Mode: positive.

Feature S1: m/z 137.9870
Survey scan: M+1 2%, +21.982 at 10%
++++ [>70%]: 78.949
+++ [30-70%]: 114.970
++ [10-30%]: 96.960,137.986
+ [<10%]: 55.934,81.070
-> Unassigned. Retention time: 5.1 min. Collision energy 35.

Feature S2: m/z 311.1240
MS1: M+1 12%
++++ [>70%]: 136.075 [C8H10NO+ tyrosine immonium]
+++ [30-70%]: 165.054 [C9H9O3+ from *C(Cc1ccc(O)cc1)C(=O)O],84.044 [C4H6NO+],123.044 [C7H7O2+],182.081 [C9H12NO3+]
++ [10-30%]: 119.049 [C8H7O+],147.043 [C9H7O2+],130.049 [C5H8NO3+],91.054 [C7H7+ benzyl/tropylium]
+ [<10%]: 121.084,202.086 [C12H12NO2+],133.084,95.049 [C6H7O+ from *c1ccc(O)cc1],70.065,84.959,205.213,70.877,240.043,56.049,104.928,72.104
-> Glutamyltyrosine, C14H18N2O6, [M+H]+, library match (level 2). SMILES NC(CCC(O)=NC(Cc1ccc(O)cc1)C(=O)O)C(=O)O. Class: Organic acids and derivatives / Carboxylic acids and derivatives. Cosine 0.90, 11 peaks. Retention time: 5.3 min. Collision energy 35.

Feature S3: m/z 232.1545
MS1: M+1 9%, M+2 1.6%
++++ [>70%]: 85.028 [C4H5O2+]
+ [<10%]: 60.081 [C3H10N+]
-> Composition C11H22NO4+; not identified further. Class: Fatty Acyls. Retention time: 5.5 min. Collision energy 35.

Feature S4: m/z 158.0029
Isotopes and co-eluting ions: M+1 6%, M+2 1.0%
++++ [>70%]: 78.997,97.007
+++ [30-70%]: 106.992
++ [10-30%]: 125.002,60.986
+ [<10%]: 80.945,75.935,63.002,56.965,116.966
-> Not annotated. Retention time: 5.7 min. Collision energy 35.

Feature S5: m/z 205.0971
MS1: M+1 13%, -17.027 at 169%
++++ [>70%]: 118.065 [C8H8N+ from *c1c[nH]c2ccccc12],146.060 [C9H8NO+ loss of C2H5NO]
+++ [30-70%]: 188.070 [C11H10NO2+ loss of NH3]
++ [10-30%]: 144.080 [C10H10N+ loss of CH3NO2],132.080 [C9H10N+ from *Cc1c[nH]c2ccccc12],115.054 [C9H7+ loss of C2H6N2O2]
+ [<10%]: 143.072,130.065 [C9H8N+ indolylmethyl (quinolinium)],91.054 [C7H7+],159.091 [C10H11N2+ tryptophan immonium],74.023 [C2H4NO2+],142.065 [C10H8N+ loss of CH5NO2],117.069 [C9H9+ loss of C2H4N2O2],117.057,170.060 [C11H8NO+ loss of H2O + NH3]
-> Level 2: Tryptophan | C11H12N2O2 | [M+H]+ | NC(Cc1c[nH]c2ccccc12)C(=O)O. (Organoheterocyclic compounds / Indoles and derivatives). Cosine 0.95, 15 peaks. Retention time: 5.8 min. Collision energy 35.

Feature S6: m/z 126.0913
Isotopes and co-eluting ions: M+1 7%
++++ [>70%]: 98.060 [C5H8NO+ loss of C2H4],126.091 [C7H12NO+ precursor]
+++ [30-70%]: 70.065 [C4H8N+ loss of C3H4O],69.033 [C4H5O+ loss of C3H7N]
++ [10-30%]: 84.959,41.038 [C3H5+ loss of C4H7NO],62.088,56.965,80.049 [C5H6N+ loss of C2H6O]
+ [<10%]: 108.044,58.065 [C3H8N+ loss of C4H4O],61.092,42.034 [C2H4N+ loss of C5H8O],68.049 [C4H6N+ loss of C3H6O],53.038 [C4H5+ loss of C3H7NO],98.096
-> Composition C7H12NO+; not identified further. Possibly formed in the source. Retention time: 5.8 min. Collision energy 35.

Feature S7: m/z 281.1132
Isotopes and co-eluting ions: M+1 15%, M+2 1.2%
++++ [>70%]: 120.081 [C8H10N+ phenylalanine immonium]
+++ [30-70%]: 88.039 [C3H6NO2+]
++ [10-30%]: 166.086 [C9H12NO2+ from *NC(Cc1ccccc1)C(=O)O],91.054 [C7H7+ benzyl/tropylium]
+ [<10%]: 175.087 [C10H11N2O+],103.054 [C8H7+],200.071 [C12H10NO2+ loss of CH7NO3],130.065 [C9H8N+],70.029 [C3H4NO+],131.049 [C9H7O+],235.108 [C12H15N2O3+ loss of CH2O2]
-> C13H16N2O5, seen as [M+H]+. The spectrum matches Asp-Phe, NC(CC(=O)O)C(=O)NC(Cc1ccccc1)C(=O)O (MSI level 2). Class: Organic acids and derivatives > Carboxylic acids and derivatives. Retention time: 5.9 min. Collision energy 35.

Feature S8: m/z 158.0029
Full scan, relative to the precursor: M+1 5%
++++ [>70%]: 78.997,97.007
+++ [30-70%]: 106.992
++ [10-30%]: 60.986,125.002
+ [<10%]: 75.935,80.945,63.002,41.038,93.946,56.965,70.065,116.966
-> No annotation. Retention time: 6.1 min. Collision energy 35.

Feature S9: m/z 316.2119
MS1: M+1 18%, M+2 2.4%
++++ [>70%]: 102.091 [C5H12NO+]
++ [10-30%]: 123.116 [C9H15+],81.070 [C6H9+]
+ [<10%]: 316.211 [C16H30NO5+ precursor],84.080 [C5H10N+],115.039 [C5H7O3+],62.060 [C2H8NO+],128.107
-> Likely formula C16H29NO5 ([M+H]+, ion C16H30NO5+). Class: Fatty Acyls. Retention time: 6.1 min. Collision energy 35.
Candidates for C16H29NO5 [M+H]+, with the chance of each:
6% COC(=O)CCC(=O)OCCN1C(C)(C)CC(O)CC1(C)C
3% CC1(C)CC(OC(=O)CCCC(=O)O)CC(C)(C)N1CCO (in silico)
3% COC(=O)CCC(=O)OC1CC(C)(C)N(CCO)C(C)(C)C1 (in silico)
88% none of these

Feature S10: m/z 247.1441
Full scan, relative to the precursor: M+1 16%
++++ [>70%]: 60.081 [C3H10N+ protonated trimethylamine],146.060 [C9H8NO+]
+++ [30-70%]: 118.065 [C8H8N+ from *c1c[nH]c2ccccc12],188.070 [C11H10NO2+ loss of C3H9N]
++ [10-30%]: 144.081 [C10H10N+]
+ [<10%]: 124.087,85.028,143.073,142.065 [C10H8N+],170.060 [C11H8NO+ loss of C3H11NO]
-> C14H18N2O2, seen as [M+H]+. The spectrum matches Hypaphorine, C[N+](C)(C)C(Cc1c[nH]c2ccccc12)C(=O)[O-] (MSI level 2). Compound class: Carboxylic acids and derivatives. Retention time: 6.2 min. Collision energy 35.

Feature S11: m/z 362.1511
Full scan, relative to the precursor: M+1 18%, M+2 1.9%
++++ [>70%]: 261.103 [C14H14FN2O2+]
+++ [30-70%]: 318.160 [C17H21FN3O2+ loss of CO2],362.150 [C18H21FN3O4+ precursor]
++ [10-30%]: 58.065 [C3H8N+],221.071 [C11H10FN2O2+],70.065 [C4H8N+]
+ [<10%]: 219.056 [C11H8FN2O2+],72.080 [C4H10N+],205.040 [C10H6FN2O2+],205.076 [C11H10FN2O+],84.080 [C5H10N+],247.087 [C13H12FN2O2+],179.037,262.106
-> Levofloxacin, C18H20FN3O4, [M+H]+, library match (level 2). SMILES CC1COc2c(N3CCN(C)CC3)c(F)cc3c(=O)c(C(=O)O)cn1c23. Compound class: Organoheterocyclic compounds > Quinolines and derivatives. Retention time: 6.3 min. Collision energy 35.

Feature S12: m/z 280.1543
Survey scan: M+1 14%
++++ [>70%]: 85.028 [C4H5O2+ acylcarnitine marker]
+ [<10%]: 91.054 [C7H7+ benzyl/tropylium],60.081 [C3H10N+ protonated trimethylamine],280.154 [C15H22NO4+ precursor]
-> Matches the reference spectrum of Phenylacetyl-carnitine. Formula C15H22NO4, ion [M]+, structure C[N+](C)(C)CC(CC(=O)O)OC(=O)Cc1ccccc1. Retention time: 6.4 min. Collision energy 35.

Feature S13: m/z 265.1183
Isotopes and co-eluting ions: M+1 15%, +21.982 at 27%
++++ [>70%]: 130.049 [C5H8NO3+ from *C(CCC(=N)O)C(=O)O],84.044 [C4H6NO+]
+++ [30-70%]: 91.054 [C7H7+ benzyl/tropylium]
++ [10-30%]: 136.075 [C8H10NO+ from *N=C(O)Cc1ccccc1],129.066 [C5H9N2O2+]
+ [<10%]: 83.060 [C4H7N2+],147.076 [C5H11N2O3+],101.071 [C4H9N2O+]
-> Phenylacetylglutamine, C13H16N2O4, [M+H]+, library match (level 2). SMILES N=C(O)CCC(N=C(O)Cc1ccccc1)C(=O)O. Compound class: Organic acids and derivatives > Carboxylic acids and derivatives. Retention time: 6.4 min. Collision energy 35.

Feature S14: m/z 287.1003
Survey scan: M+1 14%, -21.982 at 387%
++++ [>70%]: 287.100 [C13H16N2NaO4+ precursor]
+++ [30-70%]: 123.052 [C4H8N2NaO+]
++ [10-30%]: 151.048 [C5H8N2NaO2+],169.058 [C5H10N2NaO3+],270.073 [C13H13NNaO4+ loss of NH3],152.031 [C5H7NNaO3+]
+ [<10%]: 159.041,242.080,91.054,124.037,222.902,245.202,152.921,144.075,58.088,177.209,169.965,102.849,59.016
-> C13H16N2O4, [M+Na]+: Phenylacetylglutamine or an isomer (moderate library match). N=C(O)CCC(N=C(O)Cc1ccccc1)C(=O)O. (Organic acids and derivatives / Carboxylic acids and derivatives). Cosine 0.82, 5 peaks. Retention time: 6.4 min. Collision energy 35.

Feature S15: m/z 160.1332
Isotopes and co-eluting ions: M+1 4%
++++ [>70%]: 114.127 [C7H16N+ loss of CH2O2]
+++ [30-70%]: 55.054 [C4H7+]
++ [10-30%]: 55.934,72.937
+ [<10%]: 78.949,56.942,69.070 [C5H9+ loss of C3H9NO2],114.971,43.054 [C3H7+],56.935,41.038 [C3H5+],97.101 [C7H13+ loss of CH5NO2],113.963,80.945,42.034,137.986
-> Composition C8H18NO2+; not identified further. Class: Carboxylic acids and derivatives. Retention time: 6.5 min. Collision energy 35.

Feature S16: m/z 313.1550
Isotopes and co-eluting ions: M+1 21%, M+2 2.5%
++++ [>70%]: 120.080 [C8H10N+]
+ [<10%]: 166.086
-> Phe-Phe, NC(Cc1ccccc1)C(=O)NC(Cc1ccccc1)C(=O)O or a close isomer (C18H20N2O3, [M+H]+). Class: Carboxylic acids and derivatives. Retention time: 6.7 min. Collision energy 35.
Candidates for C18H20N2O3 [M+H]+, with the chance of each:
96% Phe-Phe, NC(Cc1ccccc1)C(=O)NC(Cc1ccccc1)C(=O)O
4% none of these

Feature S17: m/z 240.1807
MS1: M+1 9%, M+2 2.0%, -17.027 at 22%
++++ [>70%]: 59.049 [C3H7O+]
+++ [30-70%]: 103.075 [C5H11O2+]
+ [<10%]: 45.033 [C2H5O+],147.101,46.065
-> Tetraglyme, COCCOCCOCCOCCOC or a close isomer (C10H22O5, [M+NH4]+). Class: Organooxygen compounds. Retention time: 6.7 min. Collision energy 35.
Candidates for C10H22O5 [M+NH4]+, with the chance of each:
49% Tetraglyme, COCCOCCOCCOCCOC
51% none of these

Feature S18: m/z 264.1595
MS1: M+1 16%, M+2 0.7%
++++ [>70%]: 149.096 [C10H13O+]
+++ [30-70%]: 88.075 [C4H10NO+]
++ [10-30%]: 128.107 [C7H14NO+],121.065 [C8H9O+],264.159 [C15H22NO3+ precursor]
+ [<10%]: 109.064 [C7H9O+],70.065 [C4H8N+],177.091
-> Composition C15H22NO3+; not identified further. Class: Organooxygen compounds. Retention time: 6.7 min. Collision energy 35.

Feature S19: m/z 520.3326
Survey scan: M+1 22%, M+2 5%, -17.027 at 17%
++++ [>70%]: 89.059 [C4H9O2+ from *CCOCCO]
+++ [30-70%]: 133.086 [C6H13O3+ from *CCOCCOCCO]
++ [10-30%]: 177.112 [C8H17O4+ from *CCOCCOCCOCCO]
+ [<10%]: 87.044 [C4H7O2+],503.305 [C22H47O12+ loss of NH3],221.138 [C10H21O5+ from *CCOCCOCCOCCOCCO],131.070 [C6H11O3+]
-> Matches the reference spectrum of undecaethylene glycol. Formula C22H46O12, ion [M+NH4]+, structure OCCOCCOCCOCCOCCOCCOCCOCCOCCOCCOCCO. Class: Organic oxygen compounds > Organooxygen compounds. Retention time: 6.7 min. Collision energy 35.

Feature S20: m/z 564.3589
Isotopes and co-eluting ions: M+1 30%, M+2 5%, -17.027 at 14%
++++ [>70%]: 89.059 [C4H9O2+ from *CCOCCO]
+++ [30-70%]: 133.086 [C6H13O3+ from *CCOCCOCCO]
++ [10-30%]: 177.112 [C8H17O4+ from *CCOCCOCCOCCO]
+ [<10%]: 87.044 [C4H7O2+],547.332 [C24H51O13+ loss of NH3],221.138 [C10H21O5+ from *CCOCCOCCOCCOCCO],265.164 [C12H25O6+ from *CCOCCOCCOCCOCCOCCO],564.359 [C24H54NO13+ precursor],131.070 [C6H11O3+]
-> Neutral formula C24H50O13 ([M+NH4]+); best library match dodecaethylene glycol, SMILES OCCOCCOCCOCCOCCOCCOCCOCCOCCOCCOCCOCCO. (Organooxygen compounds). Retention time: 6.8 min. Collision energy 35.

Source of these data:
Source: Homo sapiens
Acquired on: Thermo Orbitrap Fusion Lumos Tribrid
Sample metadata: method: reversed-phase positive; treatment: CD19 CAR T cell therapy; time: day 28 after CAR T infusion; material: bone marrow serum; clinical group: leukemia, short-term responder to CD19 CAR T therapy; sample source: Bone marrow serum
Dataset: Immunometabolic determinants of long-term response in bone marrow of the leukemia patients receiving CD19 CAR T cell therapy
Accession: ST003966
